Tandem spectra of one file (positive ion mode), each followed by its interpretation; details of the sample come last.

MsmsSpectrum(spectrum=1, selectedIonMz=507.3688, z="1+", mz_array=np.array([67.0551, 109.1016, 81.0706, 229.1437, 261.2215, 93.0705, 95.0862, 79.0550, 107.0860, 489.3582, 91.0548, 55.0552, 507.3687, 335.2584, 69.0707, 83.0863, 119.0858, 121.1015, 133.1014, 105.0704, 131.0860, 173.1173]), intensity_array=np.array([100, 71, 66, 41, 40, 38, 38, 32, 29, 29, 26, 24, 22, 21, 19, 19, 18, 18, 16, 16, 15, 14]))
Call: The ion is C30H51O6+. (p = 0.99). Collision energy 27.5.
Peak assignments: 55.0552 = C4H7+; 67.0551 = C5H7+; 69.0707 = C5H9+; 79.0550 = C6H7+; 81.0706 = C6H9+; 83.0863 = C6H11+; 91.0548 = C7H7+; 93.0705 = C7H9+; 95.0862 = C7H11+; 105.0704 = C8H9+; 107.0860 = C8H11+; 109.1016 = C8H13+; 119.0858 = C9H11+; 121.1015 = C9H13+; 131.0860 = C10H11+; 133.1014 = C10H13+; 173.1173 = C9H17O3+; 229.1437 = C12H21O4+; 261.2215 = C18H29O+; 335.2584 = C21H35O3+; 489.3582 = C30H49O5+ (H2O lost); 507.3687 = C30H51O6+ precursor

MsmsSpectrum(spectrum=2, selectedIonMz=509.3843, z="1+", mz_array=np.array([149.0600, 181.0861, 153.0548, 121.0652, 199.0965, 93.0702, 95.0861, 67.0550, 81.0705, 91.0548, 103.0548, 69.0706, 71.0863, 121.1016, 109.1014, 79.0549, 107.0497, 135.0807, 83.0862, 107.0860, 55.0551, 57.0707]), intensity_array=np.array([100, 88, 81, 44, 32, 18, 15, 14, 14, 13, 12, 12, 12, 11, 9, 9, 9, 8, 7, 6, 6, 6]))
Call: Likely formula C30H52O6 ([M+H]+, ion C30H53O6+). Likely class: Fatty Acyls. (p = 0.94). Collision energy 27.5.
Peak assignments: 55.0551 = C4H7+; 57.0707 = C4H9+; 67.0550 = C5H7+; 69.0706 = C5H9+; 71.0863 = C5H11+; 79.0549 = C6H7+; 81.0705 = C6H9+; 83.0862 = C6H11+; 91.0548 = C7H7+; 93.0702 = C7H9+; 95.0861 = C7H11+; 103.0548 = C8H7+; 107.0497 = C7H7O+; 107.0860 = C8H11+; 109.1014 = C8H13+; 121.0652 = C8H9O+; 121.1016 = C9H13+; 135.0807 = C9H11O+; 149.0600 = C9H9O2+; 153.0548 = C8H9O3+; 181.0861 = C10H13O3+; 199.0965 = C10H15O4+
Ranked candidates for C30H52O6 [M+H]+: CCCCCCCCCCCCCCCCCC(O)CC(=O)OCCCc1cc(O)c(O)c(OC)c1 (in silico) (0.12); CCCCCCCC(C)CCCCCCCCC(O)CC(=O)OCCCc1cc(O)c(O)c(OC)c1 (in silico) (0.05); not listed (0.83)

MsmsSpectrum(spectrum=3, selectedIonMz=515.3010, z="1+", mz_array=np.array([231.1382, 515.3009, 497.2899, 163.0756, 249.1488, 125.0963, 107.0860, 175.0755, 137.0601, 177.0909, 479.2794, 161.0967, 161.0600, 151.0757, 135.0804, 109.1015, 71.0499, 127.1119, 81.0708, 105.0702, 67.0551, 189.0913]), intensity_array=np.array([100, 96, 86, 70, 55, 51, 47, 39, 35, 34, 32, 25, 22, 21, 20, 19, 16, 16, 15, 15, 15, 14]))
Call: The ion is C30H43O7+. (p = 0.99). Collision energy 27.5.
Peak assignments: 67.0551 = C5H7+; 71.0499 = C4H7O+; 81.0708 = C6H9+; 105.0702 = C8H9+; 107.0860 = C8H11+; 109.1015 = C8H13+; 125.0963 = C8H13O+; 127.1119 = C8H15O+; 135.0804 = C9H11O+; 137.0601 = C8H9O2+; 151.0757 = C9H11O2+; 161.0600 = C10H9O2+; 161.0967 = C11H13O+; 163.0756 = C10H11O2+; 175.0755 = C11H11O2+; 177.0909 = C11H13O2+; 189.0913 = C12H13O2+; 231.1382 = C15H19O2+; 249.1488 = C15H21O3+; 479.2794 = C30H39O5+ (2 H2O lost); 497.2899 = C30H41O6+ (H2O lost); 515.3009 = C30H43O7+ precursor

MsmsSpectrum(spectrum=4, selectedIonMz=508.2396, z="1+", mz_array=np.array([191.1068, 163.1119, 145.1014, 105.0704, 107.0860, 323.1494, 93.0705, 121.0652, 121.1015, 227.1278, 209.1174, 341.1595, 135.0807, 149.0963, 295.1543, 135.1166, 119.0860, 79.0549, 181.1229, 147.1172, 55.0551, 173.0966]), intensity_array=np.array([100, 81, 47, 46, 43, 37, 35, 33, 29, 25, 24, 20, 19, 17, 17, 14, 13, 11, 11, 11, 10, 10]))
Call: Likely formula C22H34O12 ([M+NH4]+, ion C22H38NO12+). (p = 0.78). Collision energy 27.5.
Peak assignments: 55.0551 = C4H7+; 79.0549 = C6H7+; 93.0705 = C7H9+; 105.0704 = C8H9+; 107.0860 = C8H11+; 119.0860 = C9H11+; 121.0652 = C8H9O+; 121.1015 = C9H13+; 135.0807 = C9H11O+; 135.1166 = C10H15+; 145.1014 = C11H13+; 147.1172 = C11H15+; 149.0963 = C10H13O+; 163.1119 = C11H15O+; 173.0966 = C12H13O+; 181.1229 = C11H17O2+; 191.1068 = C12H15O2+; 209.1174 = C12H17O3+; 227.1278 = C12H19O4+; 295.1543 = C16H23O5+; 341.1595 = C17H25O7+

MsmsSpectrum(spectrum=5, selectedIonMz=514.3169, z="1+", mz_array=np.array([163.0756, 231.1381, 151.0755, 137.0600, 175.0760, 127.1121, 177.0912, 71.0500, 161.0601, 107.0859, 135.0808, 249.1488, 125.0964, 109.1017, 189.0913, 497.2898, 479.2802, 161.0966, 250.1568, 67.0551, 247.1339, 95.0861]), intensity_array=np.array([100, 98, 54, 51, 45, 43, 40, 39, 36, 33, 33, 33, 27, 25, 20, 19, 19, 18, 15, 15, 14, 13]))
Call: The ion is C30H44NO6+. (p = 0.93). Collision energy 27.5.
Peak assignments: 67.0551 = C5H7+; 71.0500 = C4H7O+; 95.0861 = C7H11+; 107.0859 = C8H11+; 109.1017 = C8H13+; 125.0964 = C8H13O+; 127.1121 = C8H15O+; 135.0808 = C9H11O+; 137.0600 = C8H9O2+; 151.0755 = C9H11O2+; 161.0601 = C10H9O2+; 161.0966 = C11H13O+; 163.0756 = C10H11O2+; 175.0760 = C11H11O2+; 177.0912 = C11H13O2+; 189.0913 = C12H13O2+; 231.1381 = C15H19O2+; 247.1339 = C15H19O3+; 249.1488 = C15H21O3+; 250.1568 = C15H22O3+•; 479.2802 = C30H39O5+ (H2O + NH3 lost); 497.2898 = C30H41O6+ (NH3 lost)

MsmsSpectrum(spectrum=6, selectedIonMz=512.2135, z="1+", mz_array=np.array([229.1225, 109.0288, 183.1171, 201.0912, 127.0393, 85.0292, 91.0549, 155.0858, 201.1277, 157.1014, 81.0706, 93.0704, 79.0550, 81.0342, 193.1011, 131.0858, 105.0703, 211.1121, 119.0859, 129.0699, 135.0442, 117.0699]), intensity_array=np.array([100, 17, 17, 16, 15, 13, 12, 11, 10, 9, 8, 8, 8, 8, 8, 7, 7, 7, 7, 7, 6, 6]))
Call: Likely formula C24H30O11 ([M+NH4]+, ion C24H34NO11+). (p = 0.93). Collision energy 27.5.
Peak assignments: 79.0550 = C6H7+; 81.0342 = C5H5O+; 81.0706 = C6H9+; 85.0292 = C4H5O2+; 91.0549 = C7H7+; 93.0704 = C7H9+; 105.0703 = C8H9+; 109.0288 = C6H5O2+; 117.0699 = C9H9+; 119.0859 = C9H11+; 127.0393 = C6H7O3+; 129.0699 = C10H9+; 131.0858 = C10H11+; 135.0442 = C8H7O2+; 155.0858 = C12H11+; 157.1014 = C12H13+; 183.1171 = C14H15+; 193.1011 = C15H13+; 201.0912 = C13H13O2+; 201.1277 = C14H17O+; 211.1121 = C15H15O+; 229.1225 = C15H17O2+

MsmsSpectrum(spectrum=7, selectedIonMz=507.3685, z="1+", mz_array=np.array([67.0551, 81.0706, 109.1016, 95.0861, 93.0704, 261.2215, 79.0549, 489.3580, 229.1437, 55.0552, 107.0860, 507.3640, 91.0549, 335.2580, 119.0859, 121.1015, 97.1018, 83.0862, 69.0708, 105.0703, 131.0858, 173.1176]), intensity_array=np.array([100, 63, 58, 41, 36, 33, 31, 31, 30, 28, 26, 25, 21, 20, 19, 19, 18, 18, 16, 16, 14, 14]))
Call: The ion is C30H51O6+. (p = 0.99). Collision energy 27.5.
Peak assignments: 55.0552 = C4H7+; 67.0551 = C5H7+; 69.0708 = C5H9+; 79.0549 = C6H7+; 81.0706 = C6H9+; 83.0862 = C6H11+; 91.0549 = C7H7+; 93.0704 = C7H9+; 95.0861 = C7H11+; 97.1018 = C7H13+; 105.0703 = C8H9+; 107.0860 = C8H11+; 109.1016 = C8H13+; 119.0859 = C9H11+; 121.1015 = C9H13+; 131.0858 = C10H11+; 173.1176 = C9H17O3+; 229.1437 = C12H21O4+; 261.2215 = C18H29O+; 489.3580 = C30H49O5+ (H2O lost); 507.3640 = C30H51O6+ precursor

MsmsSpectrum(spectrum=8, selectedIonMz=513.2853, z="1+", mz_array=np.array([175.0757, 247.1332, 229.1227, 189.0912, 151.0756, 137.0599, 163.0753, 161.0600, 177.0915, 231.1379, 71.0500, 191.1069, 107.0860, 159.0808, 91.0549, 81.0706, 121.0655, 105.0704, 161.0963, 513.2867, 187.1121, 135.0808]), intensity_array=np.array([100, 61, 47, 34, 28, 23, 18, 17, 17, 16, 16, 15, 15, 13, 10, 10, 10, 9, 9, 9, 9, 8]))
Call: Ion formula probably C30H41O7+. (p = 0.83). Collision energy 27.5.
Peak assignments: 71.0500 = C4H7O+; 81.0706 = C6H9+; 91.0549 = C7H7+; 105.0704 = C8H9+; 107.0860 = C8H11+; 121.0655 = C8H9O+; 135.0808 = C9H11O+; 137.0599 = C8H9O2+; 151.0756 = C9H11O2+; 159.0808 = C11H11O+; 161.0600 = C10H9O2+; 161.0963 = C11H13O+; 163.0753 = C10H11O2+; 175.0757 = C11H11O2+; 177.0915 = C11H13O2+; 187.1121 = C13H15O+; 189.0912 = C12H13O2+; 191.1069 = C12H15O2+; 229.1227 = C15H17O2+; 231.1379 = C15H19O2+; 247.1332 = C15H19O3+; 513.2867 = C30H41O7+ precursor

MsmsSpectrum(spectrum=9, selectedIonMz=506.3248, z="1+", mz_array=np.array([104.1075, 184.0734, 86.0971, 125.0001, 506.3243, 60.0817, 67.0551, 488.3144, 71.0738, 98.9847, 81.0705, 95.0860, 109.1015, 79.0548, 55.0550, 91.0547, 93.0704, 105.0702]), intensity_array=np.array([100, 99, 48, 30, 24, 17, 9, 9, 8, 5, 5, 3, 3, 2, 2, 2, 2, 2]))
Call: LPC 17:2, C25H48NO7P, [M+H]+; lysophosphatidylcholine by its class-specific fragments. Collision energy 27.5.
Peak assignments: 60.0817 = C3H10N+; 67.0551 = C5H7+; 81.0705 = C6H9+; 86.0971 = C5H12N+; 98.9847 = H4O4P+; 104.1075 = C5H14NO+; 125.0001 = C2H6O4P+; 184.0734 = C5H15NO4P+; 488.3144 = C25H47NO6P+ (H2O lost); 506.3243 = C25H49NO7P+ precursor

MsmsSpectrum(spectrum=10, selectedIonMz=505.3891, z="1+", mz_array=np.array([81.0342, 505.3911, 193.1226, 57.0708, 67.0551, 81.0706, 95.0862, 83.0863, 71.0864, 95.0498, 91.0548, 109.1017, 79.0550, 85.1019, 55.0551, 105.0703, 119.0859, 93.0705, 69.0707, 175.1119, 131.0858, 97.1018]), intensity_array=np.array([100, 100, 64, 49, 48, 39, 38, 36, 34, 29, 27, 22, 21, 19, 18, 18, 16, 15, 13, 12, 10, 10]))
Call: The ion is C31H53O5+. (p = 0.97). Collision energy 27.5.
Peak assignments: 55.0551 = C4H7+; 57.0708 = C4H9+; 67.0551 = C5H7+; 69.0707 = C5H9+; 71.0864 = C5H11+; 79.0550 = C6H7+; 81.0342 = C5H5O+; 81.0706 = C6H9+; 83.0863 = C6H11+; 85.1019 = C6H13+; 91.0548 = C7H7+; 93.0705 = C7H9+; 95.0498 = C6H7O+; 95.0862 = C7H11+; 97.1018 = C7H13+; 105.0703 = C8H9+; 109.1017 = C8H13+; 119.0859 = C9H11+; 131.0858 = C10H11+; 175.1119 = C12H15O+; 193.1226 = C12H17O2+; 505.3911 = C31H53O5+ precursor

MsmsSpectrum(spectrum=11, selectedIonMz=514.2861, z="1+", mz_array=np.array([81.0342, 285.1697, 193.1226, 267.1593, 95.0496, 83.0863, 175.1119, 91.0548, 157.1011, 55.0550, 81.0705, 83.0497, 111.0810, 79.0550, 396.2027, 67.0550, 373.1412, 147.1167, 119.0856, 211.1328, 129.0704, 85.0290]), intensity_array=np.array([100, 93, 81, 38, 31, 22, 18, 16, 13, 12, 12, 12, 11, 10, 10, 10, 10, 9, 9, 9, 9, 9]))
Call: Likely formula C22H40O12 ([M+NH4]+, ion C22H44NO12+). (p = 0.95). Collision energy 27.5.
Peak assignments: 55.0550 = C4H7+; 67.0550 = C5H7+; 79.0550 = C6H7+; 81.0342 = C5H5O+; 81.0705 = C6H9+; 83.0497 = C5H7O+; 83.0863 = C6H11+; 85.0290 = C4H5O2+; 91.0548 = C7H7+; 95.0496 = C6H7O+; 111.0810 = C7H11O+; 119.0856 = C9H11+; 129.0704 = C10H9+; 147.1167 = C11H15+; 157.1011 = C12H13+; 175.1119 = C12H15O+; 193.1226 = C12H17O2+; 211.1328 = C12H19O3+; 267.1593 = C15H23O4+; 396.2027 = C20H30NO7+

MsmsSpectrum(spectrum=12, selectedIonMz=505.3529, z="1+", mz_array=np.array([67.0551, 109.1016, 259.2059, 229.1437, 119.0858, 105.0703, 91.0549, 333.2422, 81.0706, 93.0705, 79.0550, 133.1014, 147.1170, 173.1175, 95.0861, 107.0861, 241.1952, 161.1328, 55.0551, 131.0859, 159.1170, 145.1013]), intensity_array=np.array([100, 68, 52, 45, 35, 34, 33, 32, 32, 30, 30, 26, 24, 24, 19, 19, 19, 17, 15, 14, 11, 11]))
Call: The ion is C30H49O6+. (p = 0.99). Collision energy 27.5.
Peak assignments: 55.0551 = C4H7+; 67.0551 = C5H7+; 79.0550 = C6H7+; 81.0706 = C6H9+; 91.0549 = C7H7+; 93.0705 = C7H9+; 95.0861 = C7H11+; 105.0703 = C8H9+; 107.0861 = C8H11+; 109.1016 = C8H13+; 119.0858 = C9H11+; 131.0859 = C10H11+; 133.1014 = C10H13+; 145.1013 = C11H13+; 147.1170 = C11H15+; 159.1170 = C12H15+; 161.1328 = C12H17+; 173.1175 = C9H17O3+; 229.1437 = C12H21O4+; 241.1952 = C18H25+; 259.2059 = C18H27O+

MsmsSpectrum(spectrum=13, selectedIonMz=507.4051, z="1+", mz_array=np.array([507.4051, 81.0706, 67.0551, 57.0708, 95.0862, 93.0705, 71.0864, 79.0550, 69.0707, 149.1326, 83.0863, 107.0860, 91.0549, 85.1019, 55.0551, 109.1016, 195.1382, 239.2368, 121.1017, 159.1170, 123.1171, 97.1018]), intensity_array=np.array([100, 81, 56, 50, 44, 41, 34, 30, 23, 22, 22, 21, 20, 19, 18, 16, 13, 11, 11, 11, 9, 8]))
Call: Ion formula probably C31H55O5+. Collision energy 27.5.
Peak assignments: 55.0551 = C4H7+; 57.0708 = C4H9+; 67.0551 = C5H7+; 69.0707 = C5H9+; 71.0864 = C5H11+; 79.0550 = C6H7+; 81.0706 = C6H9+; 83.0863 = C6H11+; 85.1019 = C6H13+; 91.0549 = C7H7+; 93.0705 = C7H9+; 95.0862 = C7H11+; 97.1018 = C7H13+; 107.0860 = C8H11+; 109.1016 = C8H13+; 121.1017 = C9H13+; 123.1171 = C9H15+; 149.1326 = C11H17+; 159.1170 = C12H15+; 195.1382 = C12H19O2+; 239.2368 = C16H31O+; 507.4051 = C31H55O5+ precursor

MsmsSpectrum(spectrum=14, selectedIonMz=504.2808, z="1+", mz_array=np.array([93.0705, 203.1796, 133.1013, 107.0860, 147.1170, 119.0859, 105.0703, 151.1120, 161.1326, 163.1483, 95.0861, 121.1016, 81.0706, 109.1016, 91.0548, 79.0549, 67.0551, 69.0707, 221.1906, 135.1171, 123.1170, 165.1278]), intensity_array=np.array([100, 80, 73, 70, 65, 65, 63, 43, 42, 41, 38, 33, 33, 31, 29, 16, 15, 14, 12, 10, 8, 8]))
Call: Likely formula C24H38O10 ([M+NH4]+, ion C24H42NO10+). (p = 0.96). Collision energy 27.5.
Peak assignments: 67.0551 = C5H7+; 69.0707 = C5H9+; 79.0549 = C6H7+; 81.0706 = C6H9+; 91.0548 = C7H7+; 93.0705 = C7H9+; 95.0861 = C7H11+; 105.0703 = C8H9+; 107.0860 = C8H11+; 109.1016 = C8H13+; 119.0859 = C9H11+; 121.1016 = C9H13+; 123.1170 = C9H15+; 133.1013 = C10H13+; 135.1171 = C10H15+; 147.1170 = C11H15+; 151.1120 = C10H15O+; 161.1326 = C12H17+; 163.1483 = C12H19+; 165.1278 = C11H17O+; 203.1796 = C15H23+; 221.1906 = C15H25O+

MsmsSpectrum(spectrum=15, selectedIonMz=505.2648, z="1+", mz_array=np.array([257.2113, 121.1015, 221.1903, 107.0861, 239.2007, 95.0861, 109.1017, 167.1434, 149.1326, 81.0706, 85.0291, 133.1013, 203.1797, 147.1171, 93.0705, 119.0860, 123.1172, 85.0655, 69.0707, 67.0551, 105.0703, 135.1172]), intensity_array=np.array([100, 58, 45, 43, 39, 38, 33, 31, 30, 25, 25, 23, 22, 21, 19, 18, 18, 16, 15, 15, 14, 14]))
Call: The ion is C24H41O11+. (p = 0.99). Collision energy 27.5.
Peak assignments: 67.0551 = C5H7+; 69.0707 = C5H9+; 81.0706 = C6H9+; 85.0291 = C4H5O2+; 85.0655 = C5H9O+; 93.0705 = C7H9+; 95.0861 = C7H11+; 105.0703 = C8H9+; 107.0861 = C8H11+; 109.1017 = C8H13+; 119.0860 = C9H11+; 121.1015 = C9H13+; 123.1172 = C9H15+; 133.1013 = C10H13+; 135.1172 = C10H15+; 147.1171 = C11H15+; 149.1326 = C11H17+; 167.1434 = C11H19O+; 203.1797 = C15H23+; 221.1903 = C15H25O+; 239.2007 = C15H27O2+; 257.2113 = C15H29O3+

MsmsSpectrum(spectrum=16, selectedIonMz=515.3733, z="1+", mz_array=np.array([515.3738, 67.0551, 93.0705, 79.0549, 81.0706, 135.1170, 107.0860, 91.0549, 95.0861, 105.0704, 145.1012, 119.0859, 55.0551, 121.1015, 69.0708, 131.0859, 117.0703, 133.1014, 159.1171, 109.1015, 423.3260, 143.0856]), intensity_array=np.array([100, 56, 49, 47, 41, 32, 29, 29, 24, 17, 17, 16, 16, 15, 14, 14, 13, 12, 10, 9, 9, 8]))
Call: The ion is C32H51O5+. (p = 0.99). Collision energy 27.5.
Peak assignments: 55.0551 = C4H7+; 67.0551 = C5H7+; 69.0708 = C5H9+; 79.0549 = C6H7+; 81.0706 = C6H9+; 91.0549 = C7H7+; 93.0705 = C7H9+; 95.0861 = C7H11+; 105.0704 = C8H9+; 107.0860 = C8H11+; 109.1015 = C8H13+; 117.0703 = C9H9+; 119.0859 = C9H11+; 121.1015 = C9H13+; 131.0859 = C10H11+; 133.1014 = C10H13+; 135.1170 = C10H15+; 143.0856 = C11H11+; 145.1012 = C11H13+; 159.1171 = C12H15+; 423.3260 = C29H43O2+ (C3H8O3 lost); 515.3738 = C32H51O5+ precursor

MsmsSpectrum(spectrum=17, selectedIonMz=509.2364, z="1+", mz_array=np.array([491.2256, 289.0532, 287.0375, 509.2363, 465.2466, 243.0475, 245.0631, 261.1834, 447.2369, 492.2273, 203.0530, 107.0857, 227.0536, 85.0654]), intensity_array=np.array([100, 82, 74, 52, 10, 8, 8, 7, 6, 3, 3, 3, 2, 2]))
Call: Likely formula C24H38O10 ([M+Na]+, ion C24H38NaO10+). (p = 0.97). Collision energy 27.5.
Peak assignments: 243.0475 = C8H12NaO7+; 245.0631 = C8H14NaO7+; 261.1834 = C15H26NaO2+; 287.0375 = C9H12NaO9+; 289.0532 = C9H14NaO9+; 447.2369 = C23H36NaO7+ (CH2O3 lost); 465.2466 = C23H38NaO8+ (CO2 lost); 491.2256 = C24H36NaO9+ (H2O lost); 509.2363 = C24H38NaO10+ precursor

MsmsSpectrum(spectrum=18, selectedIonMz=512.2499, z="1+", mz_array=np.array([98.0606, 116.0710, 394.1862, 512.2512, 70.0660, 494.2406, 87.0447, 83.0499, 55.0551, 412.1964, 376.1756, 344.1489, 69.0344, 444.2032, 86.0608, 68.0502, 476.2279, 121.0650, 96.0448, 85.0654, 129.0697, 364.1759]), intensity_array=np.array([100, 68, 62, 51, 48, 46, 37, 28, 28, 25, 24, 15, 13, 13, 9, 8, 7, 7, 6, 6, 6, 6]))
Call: Ion formula probably C25H38NO10+. (p = 0.59). Collision energy 27.5.
Peak assignments: 55.0551 = C4H7+; 68.0502 = C4H6N+; 69.0344 = C4H5O+; 70.0660 = C4H8N+; 83.0499 = C5H7O+; 85.0654 = C5H9O+; 86.0608 = C4H8NO+; 87.0447 = C4H7O2+; 96.0448 = C5H6NO+; 98.0606 = C5H8NO+; 116.0710 = C5H10NO2+; 121.0650 = C8H9O+; 129.0697 = C10H9+; 364.1759 = C19H26NO6+; 376.1756 = C20H26NO6+; 394.1862 = C20H28NO7+; 444.2032 = C24H30NO7+ (CH8O3 lost); 476.2279 = C25H34NO8+ (2 H2O lost); 494.2406 = C25H36NO9+ (H2O lost); 512.2512 = C25H38NO10+ precursor

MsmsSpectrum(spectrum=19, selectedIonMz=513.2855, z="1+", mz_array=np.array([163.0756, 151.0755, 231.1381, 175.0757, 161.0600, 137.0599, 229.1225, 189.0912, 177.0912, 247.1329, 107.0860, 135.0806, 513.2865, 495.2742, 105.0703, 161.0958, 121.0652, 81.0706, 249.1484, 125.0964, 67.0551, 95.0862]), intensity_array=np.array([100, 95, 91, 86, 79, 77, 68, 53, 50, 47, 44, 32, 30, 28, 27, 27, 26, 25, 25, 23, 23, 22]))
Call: Ion formula probably C30H41O7+. (p = 0.83). Collision energy 27.5.
Peak assignments: 67.0551 = C5H7+; 81.0706 = C6H9+; 95.0862 = C7H11+; 105.0703 = C8H9+; 107.0860 = C8H11+; 121.0652 = C8H9O+; 125.0964 = C8H13O+; 135.0806 = C9H11O+; 137.0599 = C8H9O2+; 151.0755 = C9H11O2+; 161.0600 = C10H9O2+; 161.0958 = C11H13O+; 163.0756 = C10H11O2+; 175.0757 = C11H11O2+; 177.0912 = C11H13O2+; 189.0912 = C12H13O2+; 229.1225 = C15H17O2+; 231.1381 = C15H19O2+; 247.1329 = C15H19O3+; 249.1484 = C15H21O3+; 495.2742 = C30H39O6+ (H2O lost); 513.2865 = C30H41O7+ precursor

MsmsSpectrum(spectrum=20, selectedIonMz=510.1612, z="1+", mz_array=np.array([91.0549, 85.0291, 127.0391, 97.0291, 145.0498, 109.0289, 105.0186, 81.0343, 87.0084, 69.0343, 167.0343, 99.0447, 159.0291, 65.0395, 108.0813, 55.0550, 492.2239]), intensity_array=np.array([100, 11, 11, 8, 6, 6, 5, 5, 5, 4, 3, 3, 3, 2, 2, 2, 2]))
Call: Likely formula C23H24O12 ([M+NH4]+, ion C23H28NO12+). (p = 0.99). Collision energy 27.5.
Peak assignments: 69.0343 = C4H5O+; 81.0343 = C5H5O+; 85.0291 = C4H5O2+; 87.0084 = C3H3O3+; 91.0549 = C7H7+; 97.0291 = C5H5O2+; 105.0186 = C3H5O4+; 109.0289 = C6H5O2+; 127.0391 = C6H7O3+; 145.0498 = C6H9O4+

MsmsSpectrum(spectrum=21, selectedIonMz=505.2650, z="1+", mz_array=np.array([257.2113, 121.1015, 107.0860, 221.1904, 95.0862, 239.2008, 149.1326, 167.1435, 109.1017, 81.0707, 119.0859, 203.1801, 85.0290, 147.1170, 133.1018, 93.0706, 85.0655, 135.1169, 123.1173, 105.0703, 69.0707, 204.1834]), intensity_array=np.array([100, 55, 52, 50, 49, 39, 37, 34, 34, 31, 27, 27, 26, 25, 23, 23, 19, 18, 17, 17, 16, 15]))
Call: The ion is C24H41O11+. (p = 0.99). Collision energy 27.5.
Peak assignments: 69.0707 = C5H9+; 81.0707 = C6H9+; 85.0290 = C4H5O2+; 85.0655 = C5H9O+; 93.0706 = C7H9+; 95.0862 = C7H11+; 105.0703 = C8H9+; 107.0860 = C8H11+; 109.1017 = C8H13+; 119.0859 = C9H11+; 121.1015 = C9H13+; 123.1173 = C9H15+; 133.1018 = C10H13+; 135.1169 = C10H15+; 147.1170 = C11H15+; 149.1326 = C11H17+; 167.1435 = C11H19O+; 203.1801 = C15H23+; 221.1904 = C15H25O+; 239.2008 = C15H27O2+; 257.2113 = C15H29O3+

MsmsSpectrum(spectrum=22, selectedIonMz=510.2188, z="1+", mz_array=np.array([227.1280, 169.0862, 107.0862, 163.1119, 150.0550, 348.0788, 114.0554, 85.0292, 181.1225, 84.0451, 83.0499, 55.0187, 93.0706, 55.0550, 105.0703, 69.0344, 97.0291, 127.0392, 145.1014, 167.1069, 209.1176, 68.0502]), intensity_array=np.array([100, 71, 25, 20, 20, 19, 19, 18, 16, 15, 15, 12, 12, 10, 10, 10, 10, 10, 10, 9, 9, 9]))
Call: The ion is C21H36NO13+. (p = 0.99). Collision energy 27.5.
Peak assignments: 55.0187 = C3H3O+; 55.0550 = C4H7+; 69.0344 = C4H5O+; 83.0499 = C5H7O+; 85.0292 = C4H5O2+; 93.0706 = C7H9+; 97.0291 = C5H5O2+; 105.0703 = C8H9+; 107.0862 = C8H11+; 127.0392 = C6H7O3+; 145.1014 = C11H13+; 150.0550 = C8H8NO2+; 163.1119 = C11H15O+; 167.1069 = C10H15O2+; 169.0862 = C9H13O3+; 181.1225 = C11H17O2+; 209.1176 = C12H17O3+; 227.1280 = C12H19O4+; 348.0788 = C9H18NO13+

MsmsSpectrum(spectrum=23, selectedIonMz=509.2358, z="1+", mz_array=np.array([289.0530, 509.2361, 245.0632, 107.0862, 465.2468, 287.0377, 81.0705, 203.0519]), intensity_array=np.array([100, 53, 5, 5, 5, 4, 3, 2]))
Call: Likely formula C24H38O10 ([M+Na]+, ion C24H38NaO10+). (p = 0.98). Collision energy 27.5.
Peak assignments: 107.0862 = C8H11+; 245.0632 = C8H14NaO7+; 289.0530 = C9H14NaO9+; 465.2468 = C23H38NaO8+ (CO2 lost); 509.2361 = C24H38NaO10+ precursor

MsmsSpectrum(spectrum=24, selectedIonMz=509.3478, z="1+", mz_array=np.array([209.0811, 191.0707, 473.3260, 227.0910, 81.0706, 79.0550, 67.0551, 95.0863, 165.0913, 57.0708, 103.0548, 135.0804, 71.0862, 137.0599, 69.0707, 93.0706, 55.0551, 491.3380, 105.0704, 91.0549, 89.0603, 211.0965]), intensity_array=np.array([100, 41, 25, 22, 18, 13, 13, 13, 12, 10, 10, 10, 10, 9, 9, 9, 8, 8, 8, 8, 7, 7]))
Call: The ion is C29H49O7+. (p = 0.97). Collision energy 27.5.
Peak assignments: 55.0551 = C4H7+; 57.0708 = C4H9+; 67.0551 = C5H7+; 69.0707 = C5H9+; 71.0862 = C5H11+; 79.0550 = C6H7+; 81.0706 = C6H9+; 91.0549 = C7H7+; 93.0706 = C7H9+; 95.0863 = C7H11+; 103.0548 = C8H7+; 105.0704 = C8H9+; 135.0804 = C9H11O+; 137.0599 = C8H9O2+; 165.0913 = C10H13O2+; 191.0707 = C11H11O3+; 209.0811 = C11H13O4+; 211.0965 = C11H15O4+; 491.3380 = C29H47O6+ (H2O lost)

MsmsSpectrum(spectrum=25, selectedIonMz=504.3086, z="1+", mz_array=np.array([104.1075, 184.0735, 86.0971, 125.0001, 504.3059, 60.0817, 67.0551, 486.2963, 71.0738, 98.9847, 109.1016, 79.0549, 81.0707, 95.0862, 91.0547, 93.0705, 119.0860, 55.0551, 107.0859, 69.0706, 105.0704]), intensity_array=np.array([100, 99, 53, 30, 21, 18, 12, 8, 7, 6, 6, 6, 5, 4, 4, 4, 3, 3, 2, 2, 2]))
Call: lysophosphatidylcholine; LPC 17:3; C25H46NO7P; [M+H]+. The chain is known only by its carbons and double bonds. Collision energy 27.5.
Peak assignments: 60.0817 = C3H10N+; 67.0551 = C5H7+; 79.0549 = C6H7+; 81.0707 = C6H9+; 86.0971 = C5H12N+; 95.0862 = C7H11+; 98.9847 = H4O4P+; 104.1075 = C5H14NO+; 109.1016 = C8H13+; 125.0001 = C2H6O4P+; 184.0735 = C5H15NO4P+; 504.3059 = C25H47NO7P+ precursor

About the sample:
Source given for the study: Helianthus annuus
Instrument: Q Exactive
Title: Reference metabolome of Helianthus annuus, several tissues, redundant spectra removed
